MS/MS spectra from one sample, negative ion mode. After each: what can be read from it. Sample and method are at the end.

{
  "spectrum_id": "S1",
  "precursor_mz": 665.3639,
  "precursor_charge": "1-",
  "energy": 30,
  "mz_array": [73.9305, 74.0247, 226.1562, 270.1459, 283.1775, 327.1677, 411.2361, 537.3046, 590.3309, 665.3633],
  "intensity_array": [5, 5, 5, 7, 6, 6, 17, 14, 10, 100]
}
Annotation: Ion C30H49N8O9-, likely [M-H]- of C30H50N8O9; structure open. Class: Polypeptides. Observed at 206 s.
Peak assignments: m/z 665.3633 precursor | m/z 590.3309 C28H44N7O7- (loss of C2H5NO2) | m/z 537.3046 C25H41N6O7- (loss of C5H8N2O2) | m/z 411.2361 C18H31N6O5- | m/z 327.1677 C14H23N4O5- | m/z 283.1775 C13H23N4O3- | m/z 270.1459 C12H20N3O4- | m/z 226.1562 C11H20N3O2- | m/z 74.0247 C2H4NO2-

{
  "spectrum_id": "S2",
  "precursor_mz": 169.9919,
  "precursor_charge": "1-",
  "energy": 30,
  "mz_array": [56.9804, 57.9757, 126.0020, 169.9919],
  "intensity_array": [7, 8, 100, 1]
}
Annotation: Ion C6H4NO3S-, likely [M-H]- of C6H5NO3S; structure open. Observed at 210 s.
Peak assignments: m/z 169.9919 precursor | m/z 126.0020 C5H4NOS- (loss of CO2) | m/z 57.9757 CNS- (loss of C5H4O3) | m/z 56.9804 C2HS- (loss of C4H3NO3)
Structure candidates for C6H5NO3S [M-H]-, most likely first: 2-acetyl-1,3-thiazole-4-carboxylic acid, CC(=O)c1nc(C(=O)O)cs1 0.23 | 5-acetyl-1,3-thiazole-2-carboxylic acid, CC(=O)c1cnc(C(=O)O)s1 0.04 | 2-acetyl-1,3-thiazole-5-carboxylic acid, CC(=O)c1ncc(C(=O)O)s1 0.03 | none of these 0.70

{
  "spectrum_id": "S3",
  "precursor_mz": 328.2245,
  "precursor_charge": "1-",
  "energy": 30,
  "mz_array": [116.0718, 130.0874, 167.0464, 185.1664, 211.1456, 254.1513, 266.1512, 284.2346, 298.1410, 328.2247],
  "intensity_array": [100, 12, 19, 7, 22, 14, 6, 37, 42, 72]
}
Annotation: The ion is C16H30N3O4-. Observed at 206 s.
Peak assignments: m/z 328.2247 precursor | m/z 284.2346 C15H30N3O2- (loss of CO2) | m/z 266.1512 C13H20N3O3- (loss of C3H10O) | m/z 254.1513 C12H20N3O3- (loss of C4H10O) | m/z 211.1456 C11H19N2O2- (loss of C5H11NO2) | m/z 185.1664 C10H21N2O- (loss of C6H9NO3) | m/z 167.0464 C7H7N2O3- (loss of C9H23NO) | m/z 130.0874 C6H12NO2- (loss of C10H18N2O2) | m/z 116.0718 C5H10NO2-

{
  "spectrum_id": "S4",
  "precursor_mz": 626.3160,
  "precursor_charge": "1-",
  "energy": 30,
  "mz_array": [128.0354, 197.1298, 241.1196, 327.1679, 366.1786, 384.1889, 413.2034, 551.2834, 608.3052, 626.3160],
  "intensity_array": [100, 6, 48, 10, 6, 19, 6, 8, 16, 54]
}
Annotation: Ion C27H44N7O10-, likely [M-H]- of C27H45N7O10; structure open. Observed at 204 s.
Peak assignments: m/z 626.3160 precursor | m/z 608.3052 C27H42N7O9- (loss of H2O) | m/z 551.2834 C25H39N6O8- (loss of C2H5NO2) | m/z 413.2034 C18H29N4O7- | m/z 384.1889 C16H26N5O6- | m/z 366.1786 C16H24N5O5- | m/z 327.1679 C14H23N4O5- | m/z 241.1196 C11H17N2O4- | m/z 197.1298 C10H17N2O2- | m/z 128.0354 C5H6NO3-

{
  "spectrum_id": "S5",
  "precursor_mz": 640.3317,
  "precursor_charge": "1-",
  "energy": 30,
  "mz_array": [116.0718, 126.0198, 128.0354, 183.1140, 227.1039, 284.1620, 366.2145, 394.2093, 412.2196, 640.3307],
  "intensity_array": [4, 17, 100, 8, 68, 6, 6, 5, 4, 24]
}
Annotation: The ion is C28H46N7O10-. Class: Carboxylic acids and derivatives. Observed at 204 s.
Peak assignments: m/z 640.3307 precursor | m/z 227.1039 C10H15N2O4- | m/z 183.1140 C9H15N2O2- | m/z 128.0354 C5H6NO3- | m/z 126.0198 C5H4NO3-

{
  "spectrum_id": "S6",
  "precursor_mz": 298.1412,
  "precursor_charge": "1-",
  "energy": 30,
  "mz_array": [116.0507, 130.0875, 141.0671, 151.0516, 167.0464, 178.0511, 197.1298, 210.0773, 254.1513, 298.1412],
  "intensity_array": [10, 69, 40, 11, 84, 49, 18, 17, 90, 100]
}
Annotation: The ion is C13H20N3O5-. Observed at 208 s.
Peak assignments: m/z 298.1412 precursor | m/z 254.1513 C12H20N3O3- (loss of CO2) | m/z 210.0773 C10H12NO4- (loss of C3H8N2O) | m/z 197.1298 C10H17N2O2- (loss of C3H3NO3) | m/z 178.0511 C9H8NO3- (loss of C4H12N2O2) | m/z 167.0464 C7H7N2O3- (loss of C6H13NO2) | m/z 151.0516 C7H7N2O2- (loss of C6H13NO3) | m/z 141.0671 C6H9N2O2- (loss of C7H11NO3) | m/z 130.0875 C6H12NO2- (loss of C7H8N2O3) | m/z 116.0507 C8H6N- (loss of C5H14N2O5)

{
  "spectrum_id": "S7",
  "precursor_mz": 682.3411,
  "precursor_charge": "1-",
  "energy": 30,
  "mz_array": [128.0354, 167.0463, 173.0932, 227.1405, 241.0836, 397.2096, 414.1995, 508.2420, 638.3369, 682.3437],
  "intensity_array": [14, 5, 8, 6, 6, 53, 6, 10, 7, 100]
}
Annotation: Ion C31H47ClF2N9O4-; neutral C31H48ClF2N9O4, RDBE 11; structure open. Observed at 204 s.
Peak assignments: m/z 682.3437 precursor | m/z 638.3369 C29H46ClFN9O4- (loss of C2HF) | m/z 508.2420 C24H33ClF2N7O- (loss of C7H14N2O3) | m/z 173.0932 C7H13N2O3- | m/z 128.0354 C5H6NO3-

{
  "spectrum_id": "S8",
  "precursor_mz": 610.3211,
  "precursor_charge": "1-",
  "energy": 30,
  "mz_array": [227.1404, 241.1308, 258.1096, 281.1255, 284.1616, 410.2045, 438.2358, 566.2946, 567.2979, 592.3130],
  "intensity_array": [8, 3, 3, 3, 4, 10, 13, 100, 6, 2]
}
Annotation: Ion C27H44N7O9-, likely [M-H]- of C27H45N7O9; structure open. Observed at 202 s.
Peak assignments: m/z 566.2946 C25H40N7O8- (loss of C2H4O) | m/z 438.2358 C20H32N5O6- (loss of C7H12N2O3) | m/z 410.2045 C18H28N5O6- | m/z 227.1404 C11H19N2O3-

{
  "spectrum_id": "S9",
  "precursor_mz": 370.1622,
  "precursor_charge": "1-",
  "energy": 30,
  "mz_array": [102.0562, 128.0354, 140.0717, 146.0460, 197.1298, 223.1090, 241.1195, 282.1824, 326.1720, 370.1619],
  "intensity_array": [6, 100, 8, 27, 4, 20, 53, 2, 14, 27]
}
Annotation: The ion is C16H24N3O7-. Class: Polypeptides. Observed at 204 s.
Peak assignments: m/z 370.1619 precursor | m/z 326.1720 C15H24N3O5- (loss of CO2) | m/z 241.1195 C11H17N2O4- (loss of C5H7NO3) | m/z 223.1090 C11H15N2O3- (loss of C5H9NO4) | m/z 146.0460 C5H8NO4- | m/z 140.0717 C7H10NO2- | m/z 128.0354 C5H6NO3- | m/z 102.0562 C4H8NO2-

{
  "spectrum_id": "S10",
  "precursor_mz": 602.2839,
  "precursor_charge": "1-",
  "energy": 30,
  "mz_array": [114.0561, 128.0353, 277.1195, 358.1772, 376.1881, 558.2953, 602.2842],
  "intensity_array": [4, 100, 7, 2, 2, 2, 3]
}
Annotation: Ion C29H40N5O9-, likely [M-H]- of C29H41N5O9; structure open. Observed at 200 s.
Peak assignments: m/z 602.2842 precursor | m/z 277.1195 C14H17N2O4- | m/z 128.0353 C5H6NO3-
Structure candidates for C29H41N5O9 [M-H]-, most likely first: beta-casochemotide-1, CC(C)C(NC(=O)C1CCCN1C(=O)C(N)Cc1ccc(O)cc1)C(=O)NC(CCC(=O)O)C(=O)N1CCCC1C(=O)O 0.30 | none of these 0.70

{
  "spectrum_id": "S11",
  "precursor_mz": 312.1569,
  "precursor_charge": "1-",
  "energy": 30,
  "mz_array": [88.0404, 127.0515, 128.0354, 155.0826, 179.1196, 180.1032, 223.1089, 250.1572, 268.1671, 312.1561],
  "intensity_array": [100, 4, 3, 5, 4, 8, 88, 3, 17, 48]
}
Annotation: The ion is C14H22N3O5-. May be an in-source fragment. Observed at 207 s.
Peak assignments: m/z 312.1561 precursor | m/z 268.1671 C13H22N3O3- (loss of CO2) | m/z 223.1089 C11H15N2O3- (loss of C3H7NO2) | m/z 180.1032 C10H14NO2- (loss of C4H8N2O3) | m/z 155.0826 C7H11N2O2- (loss of C7H11NO3) | m/z 88.0404 C3H6NO2-

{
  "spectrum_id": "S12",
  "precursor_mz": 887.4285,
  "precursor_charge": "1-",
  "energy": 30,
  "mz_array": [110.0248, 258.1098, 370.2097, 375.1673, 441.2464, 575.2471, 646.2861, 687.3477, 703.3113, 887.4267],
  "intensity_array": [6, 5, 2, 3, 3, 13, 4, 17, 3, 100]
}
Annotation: Unassigned. Observed at 204 s.

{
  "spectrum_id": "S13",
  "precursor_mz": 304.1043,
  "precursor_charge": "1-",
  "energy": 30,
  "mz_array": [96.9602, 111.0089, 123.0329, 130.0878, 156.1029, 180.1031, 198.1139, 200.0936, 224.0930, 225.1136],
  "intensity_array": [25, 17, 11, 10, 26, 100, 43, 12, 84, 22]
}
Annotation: Ion C12H18NO8-, likely [M-H]- of C12H19NO8; structure open. Class: Carboxylic acids and derivatives. Observed at 209 s.
Peak assignments: m/z 224.0930 C11H14NO4- (loss of CH4O4) | m/z 200.0936 C9H14NO4- (loss of C3H4O4) | m/z 198.1139 C10H16NO3- (loss of C2H2O5) | m/z 180.1031 C10H14NO2- (loss of C2H4O6) | m/z 156.1029 C8H14NO2- (loss of C4H4O6) | m/z 130.0878 C6H12NO2- (loss of C6H6O6) | m/z 123.0329 C6H5NO2-• | m/z 111.0089 C5H3O3- (loss of C7H15NO5)
Structure candidates for C12H19NO8 [M-H]-, most likely first: CC(C)CC(NC(=O)C(O)(CC(=O)O)CC(=O)O)C(=O)O (in silico) 0.07 | CCC(C)C(NC(=O)C(O)(CC(=O)O)CC(=O)O)C(=O)O (in silico) 0.05 | CC(C)CC(NC(=O)CC(O)(CC(=O)O)C(=O)O)C(=O)O (in silico) 0.03 | none of these 0.85

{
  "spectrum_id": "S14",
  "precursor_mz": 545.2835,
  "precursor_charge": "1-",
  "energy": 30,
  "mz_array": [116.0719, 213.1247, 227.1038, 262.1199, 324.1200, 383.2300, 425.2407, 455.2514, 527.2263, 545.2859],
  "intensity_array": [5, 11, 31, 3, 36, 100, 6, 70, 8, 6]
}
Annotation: Ion C24H41N4O10-, likely [M-H]- of C24H42N4O10; structure open. Observed at 204 s.
Peak assignments: m/z 545.2859 precursor | m/z 455.2514 C21H35N4O7- (loss of C3H6O3) | m/z 425.2407 C20H33N4O6- (loss of C4H8O4) | m/z 383.2300 C18H31N4O5- (loss of C6H10O5) | m/z 324.1200 C14H18N3O6- | m/z 227.1038 C10H15N2O4- | m/z 213.1247 C10H17N2O3- | m/z 116.0719 C5H10NO2-

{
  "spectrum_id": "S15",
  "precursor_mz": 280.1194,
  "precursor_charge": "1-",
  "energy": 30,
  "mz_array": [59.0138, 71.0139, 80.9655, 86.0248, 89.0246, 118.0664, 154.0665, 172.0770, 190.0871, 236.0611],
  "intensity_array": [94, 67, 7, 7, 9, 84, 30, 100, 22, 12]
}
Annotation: Ion C14H18NO5-, likely [M-H]- of C14H19NO5; structure open. Observed at 208 s.
Peak assignments: m/z 190.0871 C11H12NO2- (loss of C3H6O3) | m/z 172.0770 C11H10NO- (loss of C3H8O4) | m/z 154.0665 C11H8N- (loss of C3H10O5) | m/z 118.0664 C8H8N- (loss of C6H10O5) | m/z 89.0246 C3H5O3- (loss of C11H13NO2) | m/z 86.0248 C3H4NO2- (loss of C11H14O3) | m/z 71.0139 C3H3O2- | m/z 59.0138 C2H3O2-

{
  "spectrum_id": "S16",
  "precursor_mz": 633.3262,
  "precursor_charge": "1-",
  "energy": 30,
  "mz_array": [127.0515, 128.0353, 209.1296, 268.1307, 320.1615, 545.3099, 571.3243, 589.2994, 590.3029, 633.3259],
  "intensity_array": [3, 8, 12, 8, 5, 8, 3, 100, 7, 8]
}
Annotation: Ion C30H45N6O9-, likely [M-H]- of C30H46N6O9; structure open. Class: Polypeptides. Observed at 210 s.
Peak assignments: m/z 633.3259 precursor | m/z 589.2994 C28H41N6O8- (loss of C2H4O) | m/z 545.3099 C27H41N6O6- (loss of C3H4O3) | m/z 320.1615 C16H22N3O4- | m/z 268.1307 C12H18N3O4- | m/z 209.1296 C11H17N2O2- | m/z 128.0353 C5H6NO3-
Structure candidates for C30H46N6O9 [M-H]-, most likely first: CC(C)CC(NC(=O)C1CCCN1C(=O)C1CCC(=O)N1)C(=O)N1CCCC1C(=O)N1CCCC1C(=O)NC(C(=O)O)C(C)O (in silico) 0.15 | CCC(C)C(NC(=O)C1CCCN1C(=O)C1CCC(=O)N1)C(=O)N1CCCC1C(=O)N1CCCC1C(=O)NC(C(=O)O)C(C)O (in silico) 0.07 | none of these 0.78

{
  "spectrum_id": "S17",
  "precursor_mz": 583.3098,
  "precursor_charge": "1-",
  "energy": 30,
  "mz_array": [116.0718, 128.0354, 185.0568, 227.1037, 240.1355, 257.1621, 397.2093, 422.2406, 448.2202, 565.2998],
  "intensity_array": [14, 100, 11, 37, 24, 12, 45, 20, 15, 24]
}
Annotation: Ion C26H43N6O9-, likely [M-H]- of C26H44N6O9; structure open. Observed at 201 s.
Peak assignments: m/z 565.2998 C26H41N6O8- (loss of H2O) | m/z 448.2202 C21H30N5O6- (loss of C5H13NO3) | m/z 397.2093 C18H29N4O6- (loss of C8H14N2O3) | m/z 257.1621 C11H21N4O3- | m/z 240.1355 C11H18N3O3- | m/z 227.1037 C10H15N2O4- | m/z 185.0568 C7H9N2O4- | m/z 128.0354 C5H6NO3- | m/z 116.0718 C5H10NO2-

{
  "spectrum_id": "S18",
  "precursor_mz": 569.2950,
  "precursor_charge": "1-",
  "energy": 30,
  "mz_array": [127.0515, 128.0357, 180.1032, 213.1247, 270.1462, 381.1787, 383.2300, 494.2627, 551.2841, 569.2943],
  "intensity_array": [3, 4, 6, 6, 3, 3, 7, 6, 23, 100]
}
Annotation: Ion C25H41N6O9-, likely [M-H]- of C25H42N6O9; structure open. Class: Polypeptides. Observed at 208 s.
Peak assignments: m/z 569.2943 precursor | m/z 551.2841 C25H39N6O8- (loss of H2O) | m/z 494.2627 C23H36N5O7- (loss of C2H5NO2) | m/z 383.2300 C18H31N4O5- (loss of C7H10N2O4) | m/z 381.1787 C17H25N4O6- (loss of C8H16N2O3) | m/z 270.1462 C12H20N3O4- | m/z 213.1247 C10H17N2O3- | m/z 180.1032 C10H14NO2- | m/z 128.0357 C5H6NO3- | m/z 127.0515 C5H7N2O2-

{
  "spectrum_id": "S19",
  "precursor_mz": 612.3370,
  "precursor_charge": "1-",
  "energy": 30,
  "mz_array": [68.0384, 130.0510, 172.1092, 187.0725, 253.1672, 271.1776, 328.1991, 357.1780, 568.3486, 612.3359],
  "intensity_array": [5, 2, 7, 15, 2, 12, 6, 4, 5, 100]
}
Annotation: Ion C27H46N7O9-, likely [M-H]- of C27H47N7O9; structure open. Observed at 205 s.
Peak assignments: m/z 612.3359 precursor | m/z 357.1780 C15H25N4O6- | m/z 328.1991 C14H26N5O4- | m/z 271.1776 C12H23N4O3- | m/z 253.1672 C12H21N4O2- | m/z 187.0725 C7H11N2O4- | m/z 172.1092 C7H14N3O2- | m/z 130.0510 C5H8NO3-

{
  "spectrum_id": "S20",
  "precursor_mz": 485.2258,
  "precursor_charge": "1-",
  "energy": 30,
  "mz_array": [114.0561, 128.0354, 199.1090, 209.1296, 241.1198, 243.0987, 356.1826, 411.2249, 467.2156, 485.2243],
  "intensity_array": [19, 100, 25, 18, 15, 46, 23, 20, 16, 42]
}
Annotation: Ion C21H33N4O9-, likely [M-H]- of C21H34N4O9; structure open. Class: Polypeptides. Observed at 205 s.
Peak assignments: m/z 485.2243 precursor | m/z 467.2156 C21H31N4O8- (loss of H2O) | m/z 411.2249 C19H31N4O6- (loss of C2H2O3) | m/z 356.1826 C16H26N3O6- (loss of C5H7NO3) | m/z 243.0987 C10H15N2O5- | m/z 241.1198 C11H17N2O4- | m/z 209.1296 C11H17N2O2- | m/z 199.1090 C9H15N2O3- | m/z 128.0354 C5H6NO3- | m/z 114.0561 C5H8NO2-

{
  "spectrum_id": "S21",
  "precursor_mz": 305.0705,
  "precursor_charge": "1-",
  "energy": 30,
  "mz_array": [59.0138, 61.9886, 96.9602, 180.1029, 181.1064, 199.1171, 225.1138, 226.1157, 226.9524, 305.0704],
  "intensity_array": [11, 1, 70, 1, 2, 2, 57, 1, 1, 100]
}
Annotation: Ion C12H17O7S-, likely [M-H]- of C12H18O7S; structure open. Observed at 209 s.
Peak assignments: m/z 305.0704 precursor | m/z 225.1138 C12H17O4- (loss of SO3) | m/z 96.9602 HO4S- | m/z 59.0138 C2H3O2-
Structure candidates for C12H18O7S [M-H]-, most likely first: Sulfo jasmonate, O=C(O)CC1CCC(=O)C1CC=CCCOS(=O)(=O)O 0.30 | CC(C=CCC1C(=O)CCC1CC(=O)O)OS(=O)(=O)O 0.07 | none of these 0.63

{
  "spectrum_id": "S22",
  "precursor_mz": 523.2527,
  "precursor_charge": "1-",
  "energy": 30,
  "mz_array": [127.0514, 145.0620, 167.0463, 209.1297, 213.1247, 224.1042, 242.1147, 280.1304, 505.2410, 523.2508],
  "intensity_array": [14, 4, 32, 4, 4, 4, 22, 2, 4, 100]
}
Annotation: Ion C23H35N6O8-, likely [M-H]- of C23H36N6O8; structure open. Observed at 202 s.
Peak assignments: m/z 523.2508 precursor | m/z 505.2410 C23H33N6O7- (loss of H2O) | m/z 280.1304 C13H18N3O4- | m/z 242.1147 C10H16N3O4- | m/z 224.1042 C10H14N3O3- | m/z 213.1247 C10H17N2O3- | m/z 209.1297 C11H17N2O2- | m/z 167.0463 C7H7N2O3- | m/z 145.0620 C5H9N2O3- | m/z 127.0514 C5H7N2O2-

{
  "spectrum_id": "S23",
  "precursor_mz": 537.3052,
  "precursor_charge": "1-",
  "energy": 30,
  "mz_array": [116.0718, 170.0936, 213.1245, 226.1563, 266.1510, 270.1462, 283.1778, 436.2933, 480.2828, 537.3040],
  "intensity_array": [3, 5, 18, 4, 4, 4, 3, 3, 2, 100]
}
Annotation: Ion C25H41N6O7-, likely [M-H]- of C25H42N6O7; structure open. Class: Polypeptides. Observed at 209 s.
Peak assignments: m/z 537.3040 precursor | m/z 480.2828 C23H38N5O6- (loss of C2H3NO) | m/z 436.2933 C22H38N5O4- (loss of C3H3NO3) | m/z 283.1778 C13H23N4O3- | m/z 270.1462 C12H20N3O4- | m/z 266.1510 C13H20N3O3- | m/z 226.1563 C11H20N3O2- | m/z 213.1245 C10H17N2O3- | m/z 170.0936 C7H12N3O2- | m/z 116.0718 C5H10NO2-
Structure candidates for C25H42N6O7 [M-H]-, most likely first: CCC(C)C(NC(=O)C1CCCN1C(=O)CN)C(=O)NCC(=O)N1CCCC1C(=O)NC(C(=O)O)C(C)C 0.31 | CC(C)CC(NC(=O)C1CCCN1C(=O)CN)C(=O)NCC(=O)N1CCCC1C(=O)NC(C(=O)O)C(C)C (in silico) 0.04 | none of these 0.65

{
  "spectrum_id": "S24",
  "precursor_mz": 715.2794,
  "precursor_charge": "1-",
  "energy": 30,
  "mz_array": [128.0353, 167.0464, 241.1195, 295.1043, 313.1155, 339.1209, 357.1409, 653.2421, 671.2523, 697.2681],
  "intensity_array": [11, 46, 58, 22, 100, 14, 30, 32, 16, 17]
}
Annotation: Ion C29H43N6O15-, likely [M-H]- of C29H44N6O15; structure open. Observed at 209 s.
Peak assignments: m/z 697.2681 C29H41N6O14- (loss of H2O) | m/z 671.2523 C27H39N6O14- (loss of C2H4O) | m/z 653.2421 C27H37N6O13- (loss of C2H6O2) | m/z 339.1209 C16H15N6O3- | m/z 313.1155 C12H17N4O6- | m/z 241.1195 C11H17N2O4- | m/z 167.0464 C7H7N2O3- | m/z 128.0353 C5H6NO3-

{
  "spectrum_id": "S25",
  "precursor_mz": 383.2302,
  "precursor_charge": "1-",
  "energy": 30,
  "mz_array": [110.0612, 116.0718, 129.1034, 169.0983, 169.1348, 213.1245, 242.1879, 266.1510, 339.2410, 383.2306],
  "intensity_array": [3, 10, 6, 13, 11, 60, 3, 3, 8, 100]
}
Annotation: The ion is C18H31N4O5-. Class: Polypeptides. Observed at 203 s.
Peak assignments: m/z 383.2306 precursor | m/z 339.2410 C17H31N4O3- (loss of CO2) | m/z 266.1510 C13H20N3O3- (loss of C5H11NO2) | m/z 242.1879 C12H24N3O2- (loss of C6H7NO3) | m/z 213.1245 C10H17N2O3- (loss of C8H14N2O2) | m/z 169.1348 C9H17N2O- | m/z 169.0983 C8H13N2O2- | m/z 129.1034 C6H13N2O- | m/z 116.0718 C5H10NO2- | m/z 110.0612 C6H8NO-

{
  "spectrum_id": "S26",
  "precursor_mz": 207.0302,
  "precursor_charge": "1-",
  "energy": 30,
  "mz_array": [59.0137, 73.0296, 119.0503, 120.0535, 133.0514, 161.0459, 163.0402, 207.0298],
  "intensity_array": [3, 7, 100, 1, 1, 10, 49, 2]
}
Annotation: Ion C10H7O5-, likely [M-H]- of C10H8O5; structure open. Observed at 210 s.
Peak assignments: m/z 207.0298 precursor | m/z 163.0402 C9H7O3- (loss of CO2) | m/z 119.0503 C8H7O- (loss of C2O4)
Structure candidates for C10H8O5 [M-H]-, most likely first: 5-[(E)-2-carboxyethenyl]-2-hydroxybenzoic acid, O=C(O)C=Cc1ccc(O)c(C(=O)O)c1 0.04 | 4-(2-carboxyethenyl)-2-hydroxybenzoic acid, O=C(O)C=Cc1ccc(C(=O)O)c(O)c1 0.03 | 2-(4-hydroxy-3-oxo-1H-2-benzofuran-1-yl)acetic acid, O=C(O)CC1OC(=O)c2c(O)cccc21 0.03 | none of these 0.90

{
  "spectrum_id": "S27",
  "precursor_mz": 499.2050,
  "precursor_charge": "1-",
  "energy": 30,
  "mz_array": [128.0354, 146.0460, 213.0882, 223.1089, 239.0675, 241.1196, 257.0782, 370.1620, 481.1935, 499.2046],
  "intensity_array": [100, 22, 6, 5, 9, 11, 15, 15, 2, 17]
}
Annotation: Ion C21H31N4O10-, likely [M-H]- of C21H32N4O10; structure open. Observed at 203 s.
Peak assignments: m/z 499.2046 precursor | m/z 370.1620 C16H24N3O7- (loss of C5H7NO3) | m/z 257.0782 C10H13N2O6- | m/z 241.1196 C11H17N2O4- | m/z 239.0675 C10H11N2O5- | m/z 223.1089 C11H15N2O3- | m/z 213.0882 C9H13N2O4- | m/z 146.0460 C5H8NO4- | m/z 128.0354 C5H6NO3-
Structure candidates for C21H32N4O10 [M-H]-, most likely first: CCC(C)C(NC(=O)C1CCC(=O)N1)C(=O)NC(CCC(=O)O)C(=O)NC(CCC(=O)O)C(=O)O (in silico) 0.09 | CC(C)CC(NC(=O)C1CCC(=O)N1)C(=O)NC(CCC(=O)O)C(=O)NC(CCC(=O)O)C(=O)O (in silico) 0.08 | none of these 0.83

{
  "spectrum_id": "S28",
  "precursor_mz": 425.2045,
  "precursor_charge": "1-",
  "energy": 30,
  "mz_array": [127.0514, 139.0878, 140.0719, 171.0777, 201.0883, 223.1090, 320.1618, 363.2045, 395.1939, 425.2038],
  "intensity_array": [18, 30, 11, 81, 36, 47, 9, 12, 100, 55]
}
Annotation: The ion is C19H29N4O7-. Class: Polypeptides. Observed at 206 s.
Peak assignments: m/z 425.2038 precursor | m/z 395.1939 C18H27N4O6- (loss of CH2O) | m/z 363.2045 C18H27N4O4- (loss of CH2O3) | m/z 320.1618 C16H22N3O4- (loss of C3H7NO3) | m/z 223.1090 C11H15N2O3- | m/z 201.0883 C8H13N2O4- | m/z 171.0777 C7H11N2O3- | m/z 140.0719 C7H10NO2- | m/z 139.0878 C7H11N2O- | m/z 127.0514 C5H7N2O2-

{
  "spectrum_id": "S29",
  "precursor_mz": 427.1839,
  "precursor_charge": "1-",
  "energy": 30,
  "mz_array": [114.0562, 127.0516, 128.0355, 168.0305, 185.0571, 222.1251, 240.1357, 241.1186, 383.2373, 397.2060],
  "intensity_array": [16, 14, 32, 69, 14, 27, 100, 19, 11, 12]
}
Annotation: Ion C18H27N4O8-, likely [M-H]- of C18H28N4O8; structure open. Class: Polypeptides. Observed at 208 s.
Peak assignments: m/z 241.1186 C11H17N2O4- (loss of C7H10N2O4) | m/z 240.1357 C11H18N3O3- (loss of C7H9NO5) | m/z 222.1251 C11H16N3O2- | m/z 185.0571 C7H9N2O4- | m/z 168.0305 C7H6NO4- | m/z 128.0355 C5H6NO3- | m/z 127.0516 C5H7N2O2- | m/z 114.0562 C5H8NO2-

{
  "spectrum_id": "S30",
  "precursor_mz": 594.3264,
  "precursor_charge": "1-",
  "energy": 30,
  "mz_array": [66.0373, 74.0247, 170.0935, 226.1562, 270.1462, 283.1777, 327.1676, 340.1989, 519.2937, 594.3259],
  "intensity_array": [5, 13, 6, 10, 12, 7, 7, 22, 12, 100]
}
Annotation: Ion C27H44N7O8-, likely [M-H]- of C27H45N7O8; structure open. Class: Polypeptides. Observed at 204 s.
Peak assignments: m/z 594.3259 precursor | m/z 519.2937 C25H39N6O6- (loss of C2H5NO2) | m/z 340.1989 C15H26N5O4- | m/z 327.1676 C14H23N4O5- | m/z 283.1777 C13H23N4O3- | m/z 270.1462 C12H20N3O4- | m/z 226.1562 C11H20N3O2- | m/z 170.0935 C7H12N3O2- | m/z 74.0247 C2H4NO2-

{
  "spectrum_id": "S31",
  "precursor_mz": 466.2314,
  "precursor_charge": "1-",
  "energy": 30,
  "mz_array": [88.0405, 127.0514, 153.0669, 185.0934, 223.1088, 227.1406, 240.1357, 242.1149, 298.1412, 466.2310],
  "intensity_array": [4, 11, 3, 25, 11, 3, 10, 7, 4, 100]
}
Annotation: The ion is C21H32N5O7-. Class: Polypeptides. Observed at 209 s.
Peak assignments: m/z 466.2310 precursor | m/z 298.1412 C13H20N3O5- (loss of C8H12N2O2) | m/z 242.1149 C10H16N3O4- | m/z 240.1357 C11H18N3O3- | m/z 227.1406 C11H19N2O3- | m/z 223.1088 C11H15N2O3- | m/z 185.0934 C8H13N2O3- | m/z 153.0669 C7H9N2O2- | m/z 127.0514 C5H7N2O2- | m/z 88.0405 C3H6NO2-

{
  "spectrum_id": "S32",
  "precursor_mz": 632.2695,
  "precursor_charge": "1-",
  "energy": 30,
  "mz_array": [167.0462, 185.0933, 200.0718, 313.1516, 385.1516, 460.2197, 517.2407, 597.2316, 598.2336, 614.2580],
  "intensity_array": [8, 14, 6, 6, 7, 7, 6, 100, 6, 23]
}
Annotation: Ion C28H38N7O10-, likely [M-H]- of C28H39N7O10; structure open. Class: Polypeptides. Observed at 202 s.
Peak assignments: m/z 614.2580 C28H36N7O9- (loss of H2O) | m/z 597.2316 C28H33N6O9- (loss of H2O + NH3) | m/z 517.2407 C24H33N6O7- (loss of C4H5NO3) | m/z 313.1516 C13H21N4O5- | m/z 200.0718 C12H10NO2- | m/z 185.0933 C8H13N2O3- | m/z 167.0462 C7H7N2O3-
Structure candidates for C28H39N7O10 [M-H]-, most likely first: CC(NC(=O)C1CCCN1C(=O)CNC(=O)C(C)NC(=O)C(Cc1ccccc1)NC(=O)CNC(=O)C(N)CC(=O)O)C(=O)O (in silico) 0.21 | none of these 0.79

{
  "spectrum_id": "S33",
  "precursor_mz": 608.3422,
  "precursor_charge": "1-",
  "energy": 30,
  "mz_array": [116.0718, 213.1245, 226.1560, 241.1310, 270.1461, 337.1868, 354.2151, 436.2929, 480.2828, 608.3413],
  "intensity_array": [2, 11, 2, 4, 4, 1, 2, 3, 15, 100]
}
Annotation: Ion C28H46N7O8-, likely [M-H]- of C28H47N7O8; structure open. Class: Polypeptides. Observed at 209 s.
Peak assignments: m/z 608.3413 precursor | m/z 480.2828 C23H38N5O6- (loss of C5H8N2O2) | m/z 354.2151 C16H28N5O4- | m/z 337.1868 C15H29O8- | m/z 270.1461 C12H20N3O4- | m/z 241.1310 C10H17N4O3- | m/z 226.1560 C11H20N3O2- | m/z 213.1245 C10H17N2O3- | m/z 116.0718 C5H10NO2-

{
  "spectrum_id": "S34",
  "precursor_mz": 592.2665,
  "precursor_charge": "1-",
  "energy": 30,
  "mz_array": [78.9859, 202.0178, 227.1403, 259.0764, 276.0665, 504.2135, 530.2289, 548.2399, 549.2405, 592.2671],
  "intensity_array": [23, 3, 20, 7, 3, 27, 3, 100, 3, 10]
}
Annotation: Ion C24H42N5O10S-, likely [M-H]- of C24H43N5O10S; structure open. Class: Polypeptides. Observed at 204 s.
Peak assignments: m/z 592.2671 precursor | m/z 548.2399 C22H38N5O9S- (loss of C2H4O) | m/z 504.2135 C20H34N5O8S- (loss of C4H8O2) | m/z 227.1403 C11H19N2O3- | m/z 78.9859 CH3O2S-

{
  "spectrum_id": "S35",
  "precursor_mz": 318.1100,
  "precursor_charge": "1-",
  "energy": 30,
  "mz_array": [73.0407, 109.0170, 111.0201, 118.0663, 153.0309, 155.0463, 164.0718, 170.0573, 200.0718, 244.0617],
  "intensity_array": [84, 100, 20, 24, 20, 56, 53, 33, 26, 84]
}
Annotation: Ion C15H16N3O5-, likely [M-H]- of C15H17N3O5; structure open. Class: Carboxylic acids and derivatives. Observed at 208 s.
Peak assignments: m/z 244.0617 C13H10NO4- (loss of C2H6N2O) | m/z 200.0718 C12H10NO2- (loss of C3H6N2O3) | m/z 170.0573 C6H8N3O3- (loss of C9H8O2) | m/z 164.0718 C9H10NO2- (loss of C6H6N2O3) | m/z 155.0463 C6H7N2O3- (loss of C9H9NO2) | m/z 153.0309 C6H5N2O3- (loss of C9H11NO2) | m/z 118.0663 C8H8N- | m/z 109.0170 C5H3NO2-• | m/z 73.0407 C2H5N2O-
Structure candidates for C15H17N3O5 [M-H]-, most likely first: O=C(CC1NC(=O)CNC1=O)NC(Cc1ccccc1)C(=O)O (in silico) 0.13 | none of these 0.87

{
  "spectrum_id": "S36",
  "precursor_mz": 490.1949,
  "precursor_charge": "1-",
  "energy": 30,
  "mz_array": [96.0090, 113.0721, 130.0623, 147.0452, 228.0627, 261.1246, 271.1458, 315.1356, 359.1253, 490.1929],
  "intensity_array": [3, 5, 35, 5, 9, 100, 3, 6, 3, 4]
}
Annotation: Ion C22H28N5O8-, likely [M-H]- of C22H29N5O8; structure open. Class: Polypeptides. Observed at 206 s.
Peak assignments: m/z 490.1929 precursor | m/z 315.1356 C17H19N2O4- (loss of C5H9N3O4) | m/z 261.1246 C14H17N2O3- | m/z 228.0627 C8H10N3O5- | m/z 147.0452 C9H7O2- | m/z 130.0623 C4H8N3O2- | m/z 113.0721 C5H9N2O-
Structure candidates for C22H29N5O8 [M-H]-, most likely first: NC(=O)CC(N)C(=O)NC(CC(=O)O)C(=O)N1CCCC1C(=O)NC(Cc1ccccc1)C(=O)O (in silico) 0.17 | none of these 0.83

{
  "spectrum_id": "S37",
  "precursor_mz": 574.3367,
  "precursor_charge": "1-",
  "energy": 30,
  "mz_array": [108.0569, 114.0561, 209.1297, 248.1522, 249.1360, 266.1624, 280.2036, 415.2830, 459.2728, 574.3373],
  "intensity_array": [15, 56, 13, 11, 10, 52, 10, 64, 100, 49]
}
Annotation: The ion is C28H44N7O6-. Class: Polypeptides. Observed at 208 s.
Peak assignments: m/z 574.3373 precursor | m/z 459.2728 C23H35N6O4- (loss of C5H9NO2) | m/z 415.2830 C22H35N6O2- (loss of C6H9NO4) | m/z 280.2036 C15H26N3O2- | m/z 266.1624 C12H20N5O2- | m/z 249.1360 C12H17N4O2- | m/z 248.1522 C12H18N5O- | m/z 209.1297 C11H17N2O2- | m/z 114.0561 C5H8NO2- | m/z 108.0569 C5H6N3-

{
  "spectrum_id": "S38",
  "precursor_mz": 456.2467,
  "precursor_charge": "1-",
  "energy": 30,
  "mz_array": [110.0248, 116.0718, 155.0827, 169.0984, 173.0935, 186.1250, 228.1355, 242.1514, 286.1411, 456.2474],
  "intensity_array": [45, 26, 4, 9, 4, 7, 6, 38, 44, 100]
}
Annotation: Ion C20H34N5O7-, likely [M-H]- of C20H35N5O7; structure open. Class: Carboxylic acids and derivatives. Observed at 203 s.
Peak assignments: m/z 456.2474 precursor | m/z 286.1411 C12H20N3O5- (loss of C8H14N2O2) | m/z 242.1514 C11H20N3O3- | m/z 228.1355 C10H18N3O3- | m/z 186.1250 C8H16N3O2- | m/z 173.0935 C7H13N2O3- | m/z 169.0984 C8H13N2O2- | m/z 155.0827 C7H11N2O2- | m/z 116.0718 C5H10NO2- | m/z 110.0248 C5H4NO2-

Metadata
Species: Lacticaseibacillus casei
Acquired on: Thermo Orbitrap Exploris 120
Method: negative ion mode, reversed phase
Time: 2 hours
Genotype: wild type
Treatment: hydrogen peroxide oxidative stress
Material: bacterial cells
Medium: MRS
Dose: 1.5 mM
Data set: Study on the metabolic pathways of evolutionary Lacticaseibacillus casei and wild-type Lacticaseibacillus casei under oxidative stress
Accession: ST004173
